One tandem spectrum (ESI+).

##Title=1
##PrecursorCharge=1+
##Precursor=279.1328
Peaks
• 97.079 → 47
• 98.984 → 50
• 104.049 → 43 "C7H6N+ (C7H13NO4 lost)"
• 107.083 → 53
• 110.073 → 122
• 114.052 → 48
• 116.070 → 393 "C5H10NO2+ (C9H9NO2 lost)"
• 119.047 → 189 "C8H7O+ (C6H12N2O3 lost)"
• 124.064 → 63
• 136.074 → 1000 "C8H10NO+ (C6H9NO3 lost)"
• 137.079 → 138
• 149.029 → 136
• 152.060 → 41
• 198.100 → 43
• 216.092 → 44
• 216.118 → 62
• 220.094 → 84
• 244.126 → 71
Annotation: C14H18N2O4, [M+H]+: tyrosyl-proline or an isomer (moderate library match). c1(CC(N)C(=O)N2CCCC2C(=O)O)ccc(O)cc1. Compound class: Organic acids and derivatives / Carboxylic acids and derivatives. Retention time: 0.7 min.

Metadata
Source given for the study: animalia
Acquired on: maXis
Preparation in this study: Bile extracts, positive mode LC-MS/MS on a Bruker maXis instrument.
Method: positive mode LC-MS/MS, maXis
Material: bile
Study: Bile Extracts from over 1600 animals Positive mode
Tags: Bile Acids, Animals, Bile Salts
Repository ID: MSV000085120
